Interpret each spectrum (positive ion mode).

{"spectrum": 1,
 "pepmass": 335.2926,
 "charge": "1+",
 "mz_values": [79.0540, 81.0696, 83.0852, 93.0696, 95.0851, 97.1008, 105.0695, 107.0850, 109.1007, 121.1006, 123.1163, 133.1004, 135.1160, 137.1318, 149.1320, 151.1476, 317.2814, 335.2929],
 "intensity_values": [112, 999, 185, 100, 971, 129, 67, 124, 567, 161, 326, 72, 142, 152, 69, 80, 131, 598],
 "annotation": ["C6H7+", "C6H9+", "C6H11+", "C7H9+", "C7H11+", "C7H13+", "C8H9+", "C8H11+", "C8H13+", "C9H13+", "C9H15+", "C10H13+", "C10H15+", "C10H17+", "C11H17+", "C11H19+", "C22H37O+ (loss of H2O)", "C22H39O2+ precursor"]}
Annotation: Ion formula C22H39O2+; adduct and structure open. (p = 1.00). Observed at 11.0 min.

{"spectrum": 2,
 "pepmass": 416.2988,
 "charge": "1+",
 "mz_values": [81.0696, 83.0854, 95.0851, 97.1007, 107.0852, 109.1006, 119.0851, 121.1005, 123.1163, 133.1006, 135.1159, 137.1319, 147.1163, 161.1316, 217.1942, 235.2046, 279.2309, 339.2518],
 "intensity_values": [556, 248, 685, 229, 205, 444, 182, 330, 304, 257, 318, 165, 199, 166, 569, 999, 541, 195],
 "annotation": ["C6H9+", "C6H11+", "C7H11+", "C7H13+", "C8H11+", "C8H13+", "C9H11+", "C9H13+", "C9H15+", "C10H13+", "C10H15+", "C10H17+", "C11H15+", "C12H17+", "C16H25+", "C16H27O+", "C18H31O2+", "C20H35O4+ (loss of C2H7NO2)"]}
Annotation: C22H42NO6+; most likely C22H38O6 as [M+NH4]+. No structure assigned. (p = 0.98). Observed at 11.0 min.

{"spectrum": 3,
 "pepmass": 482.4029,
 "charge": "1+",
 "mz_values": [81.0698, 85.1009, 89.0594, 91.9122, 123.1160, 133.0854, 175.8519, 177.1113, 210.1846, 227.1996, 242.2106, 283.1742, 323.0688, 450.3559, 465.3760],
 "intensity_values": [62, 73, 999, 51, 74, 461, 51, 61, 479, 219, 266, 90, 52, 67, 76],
 "annotation": ["C6H9+", "C6H13+", "", "", "C9H15+", "", "", "", "C13H24NO+", "C14H27O2+", "C14H28NO2+", "C12H27O7+", "", "", "C25H53O7+ (loss of NH3)"]}
Annotation: Ion formula C25H56NO7+; adduct and structure open. Class: Organooxygen compounds. (p = 0.99). Observed at 11.1 min.

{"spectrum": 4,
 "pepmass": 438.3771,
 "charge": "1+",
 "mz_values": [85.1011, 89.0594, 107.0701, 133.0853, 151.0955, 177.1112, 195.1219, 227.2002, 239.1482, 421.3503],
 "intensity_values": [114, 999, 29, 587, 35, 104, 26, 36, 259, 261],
 "annotation": ["C6H13+", "", "", "", "", "", "", "", "C10H23O6+", "C23H49O6+ (loss of NH3)"]}
Annotation: C23H52NO6+; most likely C23H48O6 as [M+NH4]+. No structure assigned. (p = 0.98). Observed at 11.1 min.
Chance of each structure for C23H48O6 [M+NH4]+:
0.30 2-[2-[2-[2-(2-tridecoxyethoxy)ethoxy]ethoxy]ethoxy]ethanol, CCCCCCCCCCCCCOCCOCCOCCOCCOCCO
0.70 not listed

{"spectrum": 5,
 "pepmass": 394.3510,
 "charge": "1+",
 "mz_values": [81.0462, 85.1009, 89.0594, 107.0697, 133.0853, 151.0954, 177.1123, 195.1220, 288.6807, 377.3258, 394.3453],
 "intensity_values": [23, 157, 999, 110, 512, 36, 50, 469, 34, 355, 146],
 "annotation": ["", "C6H13+", "", "C4H11O3+", "", "", "", "C8H19O5+", "", "C21H45O5+ (loss of NH3)", ""]}
Annotation: C21H48NO5+; most likely C21H44O5 as [M+NH4]+. No structure assigned. (p = 0.95). Observed at 11.1 min.
Chance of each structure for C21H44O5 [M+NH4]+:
0.13 2-[2-[2-(2-tridecoxyethoxy)ethoxy]ethoxy]ethanol, CCCCCCCCCCCCCOCCOCCOCCOCCO
0.06 2-[2-[2-(2-tridecan-7-yloxyethoxy)ethoxy]ethoxy]ethanol, CCCCCCC(CCCCCC)OCCOCCOCCOCCO
0.04 CCCCCCCCCCCC(C)OCCOCCOCCOCCO (in silico)
0.77 not listed

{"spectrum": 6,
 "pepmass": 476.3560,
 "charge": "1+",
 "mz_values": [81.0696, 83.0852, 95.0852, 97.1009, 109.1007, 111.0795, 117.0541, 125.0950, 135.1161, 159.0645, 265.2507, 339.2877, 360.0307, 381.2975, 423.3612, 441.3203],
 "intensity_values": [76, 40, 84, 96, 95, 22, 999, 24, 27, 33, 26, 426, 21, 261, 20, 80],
 "annotation": ["C6H9+", "", "C7H11+", "C7H13+", "C8H13+", "", "C5H9O3+", "", "", "", "", "C21H39O3+", "", "C23H41O4+ (loss of C2H9NO3)", "", "C25H45O6+ (loss of H2O + NH3)"]}
Annotation: C25H50NO7+; most likely C25H46O7 as [M+NH4]+. No structure assigned. (p = 0.97). Observed at 11.1 min.
Chance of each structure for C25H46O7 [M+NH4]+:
0.09 CCCCCCCCCCCCCCCC(CC(=O)OC(CO)COC(C)=O)OC(C)=O
0.91 not listed

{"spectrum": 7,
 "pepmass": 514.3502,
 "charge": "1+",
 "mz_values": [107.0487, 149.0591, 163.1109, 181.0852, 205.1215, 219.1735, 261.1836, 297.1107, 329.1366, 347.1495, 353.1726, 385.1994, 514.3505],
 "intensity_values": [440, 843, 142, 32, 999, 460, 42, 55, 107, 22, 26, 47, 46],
 "annotation": ["C7H7O+", "C9H9O2+", "C11H15O+", "", "C13H17O2+", "C15H23O+", "C17H25O2+", "", "C19H21O5+", "", "", "C23H29O5+", "C31H48NO5+ precursor"]}
Annotation: Ion formula C31H48NO5+; adduct and structure open. (p = 0.95). Observed at 11.2 min.

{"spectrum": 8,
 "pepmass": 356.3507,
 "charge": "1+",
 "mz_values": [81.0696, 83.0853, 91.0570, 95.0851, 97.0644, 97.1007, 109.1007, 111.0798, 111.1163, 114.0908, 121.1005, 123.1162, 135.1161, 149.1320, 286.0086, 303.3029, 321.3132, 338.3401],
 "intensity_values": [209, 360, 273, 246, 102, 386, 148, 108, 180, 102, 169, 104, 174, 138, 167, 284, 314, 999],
 "annotation": ["C6H9+", "C6H11+", "", "C7H11+", "C6H9O+", "C7H13+", "C8H13+", "C7H11O+", "C8H15+", "C6H12NO+", "C9H13+", "C9H15+", "C10H15+", "C11H17+", "", "C22H39+ (loss of 2 H2O + NH3)", "C22H41O+ (loss of H2O + NH3)", "C22H44NO+ (loss of H2O)"]}
Annotation: Ion formula C22H46NO2+; adduct and structure open. (p = 1.00). Observed at 11.2 min.

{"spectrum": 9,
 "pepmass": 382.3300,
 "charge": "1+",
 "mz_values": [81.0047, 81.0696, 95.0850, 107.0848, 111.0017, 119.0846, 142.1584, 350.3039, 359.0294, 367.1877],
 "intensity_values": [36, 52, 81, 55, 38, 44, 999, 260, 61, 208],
 "annotation": ["", "C6H9+", "C7H11+", "C8H11+", "", "C9H11+", "C9H20N+", "C22H40NO2+ (loss of CH4O)", "", ""]}
Annotation: Ion formula C23H44NO3+; adduct and structure open. (p = 1.00). Observed at 11.2 min.

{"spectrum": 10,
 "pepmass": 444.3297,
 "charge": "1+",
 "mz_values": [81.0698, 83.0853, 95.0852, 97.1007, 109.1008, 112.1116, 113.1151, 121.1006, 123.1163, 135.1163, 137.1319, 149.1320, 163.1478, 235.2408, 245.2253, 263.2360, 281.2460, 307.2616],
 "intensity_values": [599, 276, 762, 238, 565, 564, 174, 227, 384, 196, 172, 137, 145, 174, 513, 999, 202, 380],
 "annotation": ["C6H9+", "C6H11+", "C7H11+", "C7H13+", "C8H13+", "", "", "C9H13+", "C9H15+", "C10H15+", "C10H17+", "C11H17+", "C12H19+", "C17H31+", "", "C18H31O+", "C18H33O2+", "C20H35O2+"]}
Annotation: Ion formula C24H46NO6+; adduct and structure open. Class: Fatty Acyls. (p = 0.99). Observed at 11.2 min.

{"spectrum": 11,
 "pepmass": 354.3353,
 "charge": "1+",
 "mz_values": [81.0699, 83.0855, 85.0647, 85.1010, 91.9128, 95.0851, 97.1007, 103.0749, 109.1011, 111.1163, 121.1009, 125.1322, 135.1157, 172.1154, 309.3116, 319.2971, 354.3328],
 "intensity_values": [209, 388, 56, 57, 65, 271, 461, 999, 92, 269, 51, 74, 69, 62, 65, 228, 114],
 "annotation": ["C6H9+", "C6H11+", "C5H9O+", "C6H13+", "", "C7H11+", "C7H13+", "C5H11O2+", "C8H13+", "C8H15+", "C9H13+", "C9H17+", "C10H15+", "", "", "C22H39O+ (loss of H2O + NH3)", "C22H44NO2+ precursor"]}
Annotation: Ion formula C22H44NO2+; adduct and structure open. (p = 0.99). Observed at 11.2 min.

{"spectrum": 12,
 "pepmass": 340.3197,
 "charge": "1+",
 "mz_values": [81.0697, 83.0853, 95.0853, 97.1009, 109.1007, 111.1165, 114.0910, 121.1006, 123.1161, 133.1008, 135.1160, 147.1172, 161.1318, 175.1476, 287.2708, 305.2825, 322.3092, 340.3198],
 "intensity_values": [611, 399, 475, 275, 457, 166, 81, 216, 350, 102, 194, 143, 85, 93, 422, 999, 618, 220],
 "annotation": ["C6H9+", "C6H11+", "C7H11+", "C7H13+", "C8H13+", "C8H15+", "C6H12NO+", "C9H13+", "C9H15+", "C10H13+", "C10H15+", "C11H15+", "C12H17+", "C13H19+", "", "C21H37O+ (loss of H2O + NH3)", "C21H40NO+ (loss of H2O)", "C21H42NO2+ precursor"]}
Annotation: Ion formula C21H42NO2+; adduct and structure open. Class: Fatty Acyls. (p = 1.00). Observed at 11.3 min.

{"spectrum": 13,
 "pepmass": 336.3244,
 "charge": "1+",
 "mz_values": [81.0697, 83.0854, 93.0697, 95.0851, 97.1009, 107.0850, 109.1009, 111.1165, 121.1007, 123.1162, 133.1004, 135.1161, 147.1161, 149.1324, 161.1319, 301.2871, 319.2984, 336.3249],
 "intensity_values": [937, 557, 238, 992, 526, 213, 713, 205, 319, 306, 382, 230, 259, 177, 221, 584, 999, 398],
 "annotation": ["C6H9+", "C6H11+", "C7H9+", "C7H11+", "C7H13+", "C8H11+", "C8H13+", "C8H15+", "C9H13+", "C9H15+", "C10H13+", "C10H15+", "C11H15+", "C11H17+", "C12H17+", "C22H37+ (loss of H2O + NH3)", "C22H39O+ (loss of NH3)", "C22H42NO+ precursor"]}
Annotation: C22H42NO+; most likely C22H41NO as [M+H]+. No structure assigned. (p = 0.95). Observed at 11.3 min.

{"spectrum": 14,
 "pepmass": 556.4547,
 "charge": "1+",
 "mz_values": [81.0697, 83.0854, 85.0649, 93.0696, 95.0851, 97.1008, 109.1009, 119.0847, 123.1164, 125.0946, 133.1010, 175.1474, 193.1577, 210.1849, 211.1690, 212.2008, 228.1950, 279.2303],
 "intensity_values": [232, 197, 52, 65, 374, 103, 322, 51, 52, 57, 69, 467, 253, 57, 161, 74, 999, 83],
 "annotation": ["C6H9+", "C6H11+", "C5H9O+", "C7H9+", "C7H11+", "C7H13+", "C8H13+", "C9H11+", "C9H15+", "C8H13O+", "C10H13+", "C13H19+", "C13H21O+", "C13H24NO+", "C13H23O2+", "C13H26NO+", "C13H26NO2+", "C18H31O2+"]}
Annotation: Ion formula probably C32H62NO6+. (p = 0.84). Observed at 11.4 min.

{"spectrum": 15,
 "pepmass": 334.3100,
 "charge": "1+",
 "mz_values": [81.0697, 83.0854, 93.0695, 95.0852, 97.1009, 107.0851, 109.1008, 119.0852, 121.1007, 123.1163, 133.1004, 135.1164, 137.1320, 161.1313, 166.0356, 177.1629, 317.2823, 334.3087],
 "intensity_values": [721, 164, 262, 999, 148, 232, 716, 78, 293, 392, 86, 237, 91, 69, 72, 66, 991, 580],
 "annotation": ["C6H9+", "C6H11+", "C7H9+", "C7H11+", "C7H13+", "C8H11+", "C8H13+", "C9H11+", "C9H13+", "C9H15+", "C10H13+", "C10H15+", "C10H17+", "C12H17+", "", "C13H21+", "C22H37O+ (loss of NH3)", "C22H40NO+ precursor"]}
Annotation: Ion formula C22H40NO+; adduct and structure open. (p = 1.00). Observed at 11.4 min.

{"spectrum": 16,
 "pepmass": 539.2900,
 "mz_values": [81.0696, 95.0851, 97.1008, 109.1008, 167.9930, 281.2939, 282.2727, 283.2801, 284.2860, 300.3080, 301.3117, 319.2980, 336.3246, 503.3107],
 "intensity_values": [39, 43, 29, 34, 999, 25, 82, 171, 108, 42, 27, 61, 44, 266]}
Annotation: Not annotated. Observed at 11.4 min.

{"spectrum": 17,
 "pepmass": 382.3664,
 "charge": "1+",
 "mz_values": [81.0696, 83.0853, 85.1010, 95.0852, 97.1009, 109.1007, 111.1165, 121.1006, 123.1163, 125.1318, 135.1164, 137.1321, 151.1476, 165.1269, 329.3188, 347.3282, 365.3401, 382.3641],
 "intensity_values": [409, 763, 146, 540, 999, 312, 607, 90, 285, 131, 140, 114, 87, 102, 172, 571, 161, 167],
 "annotation": ["C6H9+", "C6H11+", "C6H13+", "C7H11+", "C7H13+", "C8H13+", "C8H15+", "C9H13+", "C9H15+", "C9H17+", "C10H15+", "C10H17+", "C11H19+", "C11H17O+", "C24H41+ (loss of 2 H2O + NH3)", "C24H43O+ (loss of H2O + NH3)", "C24H45O2+ (loss of NH3)", "C24H48NO2+ precursor"]}
Annotation: Ion formula C24H48NO2+; adduct and structure open. (p = 0.98). Observed at 11.6 min.

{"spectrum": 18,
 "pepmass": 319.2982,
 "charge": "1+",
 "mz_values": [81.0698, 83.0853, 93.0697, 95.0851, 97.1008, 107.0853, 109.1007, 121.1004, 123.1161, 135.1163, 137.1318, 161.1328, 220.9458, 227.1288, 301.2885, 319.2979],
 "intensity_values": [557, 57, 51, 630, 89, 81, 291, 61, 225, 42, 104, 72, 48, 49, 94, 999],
 "annotation": ["C6H9+", "C6H11+", "C7H9+", "C7H11+", "C7H13+", "C8H11+", "C8H13+", "C9H13+", "C9H15+", "C10H15+", "C10H17+", "C12H17+", "", "", "C22H37+ (loss of H2O)", "C22H39O+ precursor"]}
Annotation: Ion formula C22H39O+; adduct and structure open. (p = 1.00). Observed at 11.8 min.

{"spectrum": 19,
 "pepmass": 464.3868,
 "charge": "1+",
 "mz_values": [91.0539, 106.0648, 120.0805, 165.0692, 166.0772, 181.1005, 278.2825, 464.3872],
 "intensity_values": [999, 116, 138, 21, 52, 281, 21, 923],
 "annotation": ["C7H7+", "C7H8N+", "C8H10N+", "", "", "C14H13+", "", "C32H50NO+ precursor"]}
Annotation: Ion formula C32H50NO+; adduct and structure open. (p = 1.00). Observed at 11.9 min.

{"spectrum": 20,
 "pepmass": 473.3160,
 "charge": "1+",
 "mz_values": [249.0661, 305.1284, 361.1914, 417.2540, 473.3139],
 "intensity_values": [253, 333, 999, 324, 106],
 "annotation": ["C13H14O3P+", "C17H22O3P+", "C21H30O3P+", "C25H38O3P+ (loss of C4H8)", "C29H46O3P+ precursor"]}
Annotation: C29H46O3P+; most likely C29H45O3P as [M+H]+. No structure assigned. Class: Benzene and substituted derivatives. (p = 0.92). Observed at 11.9 min.
Chance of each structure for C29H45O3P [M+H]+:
0.25 CC(C)(C)c1ccc(OP(C)(=O)Oc2ccc(C(C)(C)C)cc2C(C)(C)C)c(C(C)(C)C)c1
0.14 bis(2,4-ditert-butylphenyl) methyl phosphite, COP(Oc1ccc(C(C)(C)C)cc1C(C)(C)C)Oc1ccc(C(C)(C)C)cc1C(C)(C)C
0.11 Cc1cc(C(C)(C)C)c(OP(O)Oc2ccc(C(C)(C)C)cc2C(C)(C)C)c(C(C)(C)C)c1
0.50 not listed

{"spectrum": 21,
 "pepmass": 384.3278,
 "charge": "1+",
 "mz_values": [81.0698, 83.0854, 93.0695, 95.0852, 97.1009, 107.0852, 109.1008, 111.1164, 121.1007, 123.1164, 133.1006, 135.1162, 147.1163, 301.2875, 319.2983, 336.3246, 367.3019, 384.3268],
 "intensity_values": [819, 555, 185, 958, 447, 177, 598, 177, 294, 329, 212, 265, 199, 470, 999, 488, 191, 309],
 "annotation": ["C6H9+", "C6H11+", "C7H9+", "C7H11+", "C7H13+", "C8H11+", "C8H13+", "C8H15+", "C9H13+", "C9H15+", "C10H13+", "C10H15+", "C11H15+", "C22H37+ (loss of CH9NOS)", "C22H39O+ (loss of CH7NS)", "C22H42NO+ (loss of CH4S)", "C23H43OS+ (loss of NH3)", "C23H46NOS+ precursor"]}
Annotation: C23H46NOS+; most likely C23H45NOS as [M+H]+. No structure assigned. (p = 0.85). Observed at 11.9 min.

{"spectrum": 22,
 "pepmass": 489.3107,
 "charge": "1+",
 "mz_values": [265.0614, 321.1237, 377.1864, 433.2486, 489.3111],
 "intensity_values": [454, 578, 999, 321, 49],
 "annotation": ["C13H14O4P+", "C17H22O4P+", "C21H30O4P+", "C25H38O4P+ (loss of C4H8)", "C29H46O4P+ precursor"]}
Annotation: C29H46O4P+; most likely C29H45O4P as [M+H]+. No structure assigned. (p = 0.95). Observed at 11.9 min.
Chance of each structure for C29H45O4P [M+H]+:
0.30 bis(2,4-ditert-butylphenyl) methyl phosphate, COP(=O)(Oc1ccc(C(C)(C)C)cc1C(C)(C)C)Oc1ccc(C(C)(C)C)cc1C(C)(C)C
0.08 Cc1cc(C(C)(C)C)c(OP(=O)(O)Oc2ccc(C(C)(C)C)cc2C(C)(C)C)c(C(C)(C)C)c1 (in silico)
0.62 not listed

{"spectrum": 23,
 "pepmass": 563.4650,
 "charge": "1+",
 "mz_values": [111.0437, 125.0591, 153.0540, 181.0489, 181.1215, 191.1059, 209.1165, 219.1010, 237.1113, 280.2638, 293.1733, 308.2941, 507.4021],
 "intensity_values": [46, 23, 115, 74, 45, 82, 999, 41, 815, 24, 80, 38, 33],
 "annotation": ["C6H7O2+", "", "C8H9O3+", "C9H9O4+", "C11H17O2+", "C12H15O2+", "C12H17O3+", "C13H15O3+", "C13H17O4+", "", "C17H25O4+", "", ""]}
Annotation: C35H63O5+; most likely C35H62O5 as [M+H]+. No structure assigned. (p = 0.97). Observed at 12.0 min.

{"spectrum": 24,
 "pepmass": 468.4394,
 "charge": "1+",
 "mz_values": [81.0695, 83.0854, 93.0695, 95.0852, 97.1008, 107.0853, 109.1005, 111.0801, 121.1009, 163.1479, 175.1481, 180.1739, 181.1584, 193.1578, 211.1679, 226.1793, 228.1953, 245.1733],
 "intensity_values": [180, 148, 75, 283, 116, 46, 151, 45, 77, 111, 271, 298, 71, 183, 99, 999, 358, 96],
 "annotation": ["C6H9+", "C6H11+", "C7H9+", "C7H11+", "C7H13+", "C8H11+", "C8H13+", "C7H11O+", "C9H13+", "C12H19+", "C13H19+", "C12H22N+", "C12H21O+", "C13H21O+", "C13H23O2+", "C13H24NO2+", "C13H26NO2+", ""]}
Annotation: Ion formula probably C29H58NO3+. (p = 0.59). Observed at 12.0 min.

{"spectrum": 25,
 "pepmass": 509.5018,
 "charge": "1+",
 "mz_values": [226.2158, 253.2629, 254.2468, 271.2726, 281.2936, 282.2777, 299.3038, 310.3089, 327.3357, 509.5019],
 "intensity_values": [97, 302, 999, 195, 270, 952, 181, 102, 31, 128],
 "annotation": ["C14H28NO+", "C16H33N2+", "C16H32NO+", "C16H35N2O+", "C18H37N2+", "C18H36NO+", "C18H39N2O+", "C20H40NO+", "", "C32H65N2O2+ precursor"]}
Annotation: C32H65N2O2+; most likely C32H64N2O2 as [M+H]+. No structure assigned. Class: Fatty Acyls. (p = 0.94). Observed at 12.1 min.
Chance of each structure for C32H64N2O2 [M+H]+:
0.50 N-[2-(tetradecanoylamino)ethyl]hexadecanamide, CCCCCCCCCCCCCCCC(=O)NCCNC(=O)CCCCCCCCCCCCC
0.50 not listed

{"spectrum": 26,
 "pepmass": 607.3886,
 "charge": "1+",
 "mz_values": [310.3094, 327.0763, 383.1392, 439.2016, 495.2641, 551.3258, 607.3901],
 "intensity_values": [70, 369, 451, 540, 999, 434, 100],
 "annotation": ["", "C18H16O4P+", "C22H24O4P+", "C26H32O4P+", "C30H40O4P+", "C34H48O4P+ (loss of C4H8)", "C38H56O4P+ precursor"]}
Annotation: C38H56O4P+; most likely C38H55O4P as [M+H]+. No structure assigned. (p = 0.96). Observed at 12.1 min.
Chance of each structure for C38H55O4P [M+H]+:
0.15 CC(C)(C)c1ccc(OP(=O)(Oc2ccc(C(C)(C)C)cc2C(C)(C)C)Oc2ccc(C(C)(C)C)cc2C(C)(C)C)cc1 (in silico)
0.14 (2-tert-butylphenyl) bis(2,4-ditert-butylphenyl) phosphate, CC(C)(C)c1ccc(OP(=O)(Oc2ccccc2C(C)(C)C)Oc2ccc(C(C)(C)C)cc2C(C)(C)C)c(C(C)(C)C)c1
0.71 not listed

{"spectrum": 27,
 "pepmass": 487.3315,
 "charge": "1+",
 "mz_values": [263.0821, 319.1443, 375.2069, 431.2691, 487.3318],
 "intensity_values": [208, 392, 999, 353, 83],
 "annotation": ["C14H16O3P+", "C18H24O3P+", "C22H32O3P+", "C26H40O3P+ (loss of C4H8)", "C30H48O3P+ precursor"]}
Annotation: C30H48O3P+; most likely C30H47O3P as [M+H]+. No structure assigned. Class: Benzene and substituted derivatives. (p = 0.98). Observed at 12.1 min.
Chance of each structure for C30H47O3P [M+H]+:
0.08 CCP(=O)(Oc1ccc(C(C)(C)C)cc1C(C)(C)C)Oc1ccc(C(C)(C)C)cc1C(C)(C)C (in silico)
0.06 bis(2,4-ditert-butyl-6-methylphenyl) hydrogen phosphite, Cc1cc(C(C)(C)C)cc(C(C)(C)C)c1OP(O)Oc1c(C)cc(C(C)(C)C)cc1C(C)(C)C
0.04 bis(2,4-ditert-butylphenyl) ethyl phosphite, CCOP(Oc1ccc(C(C)(C)C)cc1C(C)(C)C)Oc1ccc(C(C)(C)C)cc1C(C)(C)C
0.04 bis(2,6-ditert-butyl-4-methylphenyl) hydrogen phosphite, Cc1cc(C(C)(C)C)c(OP(O)Oc2c(C(C)(C)C)cc(C)cc2C(C)(C)C)c(C(C)(C)C)c1
0.78 not listed

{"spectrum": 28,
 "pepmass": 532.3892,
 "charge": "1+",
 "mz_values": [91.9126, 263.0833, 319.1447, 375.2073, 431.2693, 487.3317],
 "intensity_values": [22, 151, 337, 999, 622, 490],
 "annotation": ["", "C14H16O3P+", "C18H24O3P+", "C22H32O3P+", "C26H40O3P+", "C30H48O3P+ (loss of C2H7N)"]}
Annotation: Ion formula C32H55NO3P+; adduct and structure open. (p = 0.98). Observed at 12.1 min.

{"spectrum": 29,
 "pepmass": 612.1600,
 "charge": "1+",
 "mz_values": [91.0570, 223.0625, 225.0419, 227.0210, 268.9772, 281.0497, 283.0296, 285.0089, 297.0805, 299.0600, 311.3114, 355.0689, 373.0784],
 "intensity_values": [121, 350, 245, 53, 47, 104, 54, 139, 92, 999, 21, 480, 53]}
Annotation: No confident match or formula. Observed at 12.4 min.

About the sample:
Source given for the study: environmental samples
Mass spectrometer: Q Exactive
Preparation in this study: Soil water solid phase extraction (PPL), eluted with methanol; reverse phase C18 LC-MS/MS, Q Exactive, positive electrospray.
This injection: extract: solid phase extraction (PPL), methanol; material: soil dissolved organic matter; method: C18 reverse phase, positive mode, Q Exactive; setting: Amazon rain-forest soil
Dataset: Soil DOM
